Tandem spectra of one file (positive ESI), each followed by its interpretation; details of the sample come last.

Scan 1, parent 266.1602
55.0545:178[C4H7+] 57.0337:430[C3H5O+] 59.0493:754[C3H7O+] 71.0492:500[C4H7O+ (loss of C7H17NO5)] 97.0651:488[C6H9O+ (loss of C5H15NO5)] 99.0443:379[C5H7O2+ (loss of C6H17NO4)] 101.0601:999[C5H9O2+ (loss of C6H15NO4)] 111.0444:280[C6H7O2+ (loss of C5H17NO4)] 113.0597:287[C6H9O2+ (loss of C5H15NO4)] 115.0756:383[C6H11O2+ (loss of C5H13NO4)] 121.1010:134[C9H13+ (loss of C2H11NO6)] 123.0805:490[C8H11O+ (loss of C3H13NO5)] 131.0700:216[C6H11O3+ (loss of C5H13NO3)] 143.0705:135[C7H11O3+ (loss of C4H13NO3)] 152.0704:209[C8H10NO2+ (loss of C3H14O4)] 182.0492:276 217.1072:186[C10H17O5+ (loss of CH7NO)] 248.1334:178
-> Ion formula C11H24NO6+; adduct and structure open. Eluted at 239 s.

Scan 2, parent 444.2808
73.0284:26 74.0965:162 81.0701:28 87.0442:112[C4H7O2+] 89.0599:461[C4H9O2+] 99.0445:33 99.0807:60[C6H11O+] 101.0601:44[C5H9O2+] 103.0393:171[C4H7O3+] 103.0758:24 130.1590:999 131.0702:29 133.0859:296[C6H13O3+] 143.1065:25 147.0655:24 177.1122:86[C8H17O4+] 315.1803:39 427.3020:31
-> Ion formula C19H42NO10+; adduct and structure open. Eluted at 266 s.

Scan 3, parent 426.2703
73.0284:140[C3H5O2+] 74.0965:143 81.0700:295[C6H9+] 83.0856:91[C6H11+] 87.0442:204[C4H7O2+] 89.0599:847[C4H9O2+] 99.0443:999[C5H7O2+] 99.0807:448[C6H11O+] 130.1590:514 133.0859:531[C6H13O3+] 143.1066:284[C8H15O2+] 177.1121:104[C8H17O4+] 187.1328:109[C10H19O3+] 215.1280:569[C11H19O4+] 259.1540:308 303.1807:230 347.2066:107[C17H31O7+ (loss of C2H9NO2)] 409.2426:319[C19H37O9+ (loss of NH3)]
-> Ion formula C19H40NO9+; adduct and structure open. Eluted at 276 s.

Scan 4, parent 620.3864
73.0285:239[C3H5O2+] 81.0700:110[C6H9+] 87.0442:180[C4H7O2+] 89.0599:999[C4H9O2+] 99.0443:758[C5H7O2+] 99.0807:288[C6H11O+] 103.0393:113[C4H7O3+] 113.0963:44[C7H13O+] 117.0548:384[C5H9O3+] 133.0859:691[C6H13O3+] 143.1067:135[C8H15O2+] 161.0807:122[C7H13O4+] 177.1120:197[C8H17O4+] 187.1328:76[C10H19O3+] 205.1069:65[C9H17O5+] 231.1591:77[C12H23O4+] 585.3475:83[C27H53O13+ (loss of H2O + NH3)] 603.3566:132[C27H55O14+ (loss of NH3)]
-> Likely formula C27H54O14 ([M+NH4]+, ion C27H58NO14+). Eluted at 254 s.

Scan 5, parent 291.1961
69.0699:176[C5H9+] 81.0700:325[C6H9+] 93.0701:308[C7H9+ (loss of C11H18O3)] 95.0858:324[C7H11+ (loss of C11H16O3)] 105.0702:163[C8H9+ (loss of C10H18O3)] 107.0858:225[C8H11+ (loss of C10H16O3)] 109.0650:185[C7H9O+ (loss of C11H18O2)] 109.1014:228[C8H13+ (loss of C10H14O3)] 119.0857:191[C9H11+ (loss of C9H16O3)] 121.1012:165[C9H13+ (loss of C9H14O3)] 123.0805:152[C8H11O+ (loss of C10H16O2)] 133.1011:164[C10H13+ (loss of C8H14O3)] 135.0804:180[C9H11O+ (loss of C9H16O2)] 147.1169:190[C11H15+ (loss of C7H12O3)] 157.1012:156[C12H13+ (loss of C6H14O3)] 233.1536:149 273.1850:575[C18H25O2+ (loss of H2O)] 291.1950:999[precursor]
-> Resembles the [M+H-2H2O]+ spectrum of FA 18:2;O3 (m/z 293.2111); the precursor differs by -H2. 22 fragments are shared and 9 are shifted. That gives C18H27O3+. The formula is firmer than the structure. Eluted at 280 s.

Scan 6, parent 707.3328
70.0652:465[C4H8N+] 87.0442:150[C4H7O2+] 89.0599:999 99.0808:164[C6H11O+] 128.1434:752[C8H18N+] 133.0859:677 136.0756:164[C8H10NO+] 143.1066:84[C8H15O2+] 150.0584:406[C5H12NO2S+] 168.1383:194[C10H18NO+] 177.1122:209 196.0636:555[C6H14NO4S+] 331.2022:126[C19H27N2O3+] 359.1273:567 365.1942:95[C24H29OS+] 399.1221:96[C17H23N2O7S+] 526.2576:232 707.3318:157[precursor]
-> Likely formula C34H50N4O10S ([M+H]+, ion C34H51N4O10S+). Likely class: Peptidomimetics. Eluted at 254 s.
Chance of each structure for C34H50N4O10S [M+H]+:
CCCCCCCC(N)C(O)C(=O)NC(Cc1ccc(O)cc1)C(=O)N(C)C(CCS(C)(=O)=O)C(=O)NC(Cc1ccc(O)cc1)C(=O)O (in silico), p=21%
other, p=79%

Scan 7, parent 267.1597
81.0700:195[C6H9+ (loss of C9H14O4)] 95.0858:248[C7H11+ (loss of C8H12O4)] 107.0858:380[C8H11+ (loss of C7H12O4)] 109.0650:219[C7H9O+ (loss of C8H14O3)] 109.1014:210[C8H13+ (loss of C7H10O4)] 113.0600:223 121.1013:349[C9H13+ (loss of C6H10O4)] 123.0805:317[C8H11O+ (loss of C7H12O3)] 163.1116:192[C11H15O+ (loss of C4H8O3)] 165.0909:643[C10H13O2+ (loss of C5H10O2)] 175.1480:381[C13H19+ (loss of C2H4O4)] 179.1065:371[C11H15O2+ (loss of C4H8O2)] 203.1431:999[C14H19O+ (loss of CH2O2 + H2O)] 209.1172:749[C12H17O3+ (loss of C3H6O)] 221.1537:634[C14H21O2+ (loss of CH2O2)] 231.1382:290[C15H19O2+ (loss of 2 H2O)] 249.1487:808[C15H21O3+ (loss of H2O)] 267.1594:705[precursor]
-> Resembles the [M+H]+ spectrum of parthenolide (C=C1C(=O)OC2C1CCC(C)=CCCC1(C)OC21, m/z 249.1485); the precursor differs by +H2O. 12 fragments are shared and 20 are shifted. Ion formula C15H23O4+. The link is tentative. Eluted at 281 s.

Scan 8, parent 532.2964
73.0285:314[C3H5O2+] 81.0700:165[C6H9+] 87.0442:194[C4H7O2+] 89.0599:999[C4H9O2+] 99.0443:853[C5H7O2+] 99.0807:445[C6H11O+] 103.0393:479[C4H7O3+] 117.0548:427[C5H9O3+] 127.0754:378[C7H11O2+] 133.0859:723[C6H13O3+] 143.1068:189[C8H15O2+] 161.0809:139[C7H13O4+] 177.1120:169[C8H17O4+] 187.1325:98[C10H19O3+] 205.1071:84[C9H17O5+] 231.1592:101[C12H23O4+] 497.2966:151 515.3093:257
-> Likely formula C22H42O13 ([M+NH4]+, ion C22H46NO13+). Likely class: Carboxylic acids and derivatives. Eluted at 245 s.
Chance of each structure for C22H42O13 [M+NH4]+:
O=C(O)CCOCCOCCOCCOCCOCCOCCOCCOCCOCCC(=O)O, p=10%
other, p=90%

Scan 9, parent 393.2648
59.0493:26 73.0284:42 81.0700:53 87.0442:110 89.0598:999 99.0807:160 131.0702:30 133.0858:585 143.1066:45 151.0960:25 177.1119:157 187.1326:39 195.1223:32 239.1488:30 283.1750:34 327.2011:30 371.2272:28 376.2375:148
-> Unassigned. Eluted at 255 s.

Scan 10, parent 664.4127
73.0285:269[C3H5O2+] 81.0700:100[C6H9+] 87.0443:187[C4H7O2+] 89.0599:999[C4H9O2+] 99.0443:976[C5H7O2+] 99.0807:284[C6H11O+] 103.0393:204[C4H7O3+] 117.0548:416[C5H9O3+] 131.0703:58[C6H11O3+] 133.0859:691[C6H13O3+] 143.1067:120[C8H15O2+] 161.0808:123[C7H13O4+] 177.1121:199[C8H17O4+] 187.1327:88[C10H19O3+] 205.1069:81[C9H17O5+] 231.1591:59[C12H23O4+] 629.3759:80[C29H57O14+ (loss of H2O + NH3)] 647.3854:119[C29H59O15+ (loss of NH3)]
-> Likely formula C29H58O15 ([M+NH4]+, ion C29H62NO15+). Eluted at 256 s.

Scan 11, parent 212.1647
67.0542:118[C5H7+ (loss of C7H15NO2)] 71.0491:273[C4H7O+ (loss of C8H15NO)] 81.0700:121[C6H9+ (loss of C6H13NO2)] 85.0285:764[C4H5O2+ (loss of C8H17N)] 93.0701:162[C7H9+ (loss of C5H13NO2)] 97.0651:177[C6H9O+ (loss of C6H13NO)] 107.0858:123[C8H11+ (loss of C4H11NO2)] 109.1014:140[C8H13+ (loss of C4H9NO2)] 119.0856:363[C9H11+ (loss of C3H11NO2)] 133.1011:155[C10H13+ (loss of C2H9NO2)] 135.1167:484[C10H15+ (loss of C2H7NO2)] 137.0960:222[C9H13O+ (loss of C3H9NO)] 149.1325:244[C11H17+ (loss of CH5NO2)] 150.0913:295[C9H12NO+ (loss of C3H10O)] 153.1273:365[C10H17O+ (loss of C2H5NO)] 177.1272:295[C12H17O+ (loss of H2O + NH3)] 195.1377:999[C12H19O2+ (loss of NH3)] 212.1644:186[precursor]
-> Ion formula C12H22NO2+; adduct and structure open. Eluted at 277 s.

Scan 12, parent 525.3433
73.0285:28 81.0699:33 87.0442:147[C4H7O2+] 89.0598:999 99.0807:90[C6H11O+] 131.0701:52[C6H11O3+] 133.0858:711 143.1068:41[C8H15O2+] 175.0967:28 177.1120:208 195.1224:37 221.1389:40 239.1487:43[C10H23O6+] 283.1765:42[C12H27O7+] 327.2012:34 371.2272:26 415.2528:24 508.3165:70
-> Formula only (level 4): ion C29H49O8+; adduct uncertain. Eluted at 271 s.

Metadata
Study organism: Cyanobacteria
MS platform: Q Exactive
Study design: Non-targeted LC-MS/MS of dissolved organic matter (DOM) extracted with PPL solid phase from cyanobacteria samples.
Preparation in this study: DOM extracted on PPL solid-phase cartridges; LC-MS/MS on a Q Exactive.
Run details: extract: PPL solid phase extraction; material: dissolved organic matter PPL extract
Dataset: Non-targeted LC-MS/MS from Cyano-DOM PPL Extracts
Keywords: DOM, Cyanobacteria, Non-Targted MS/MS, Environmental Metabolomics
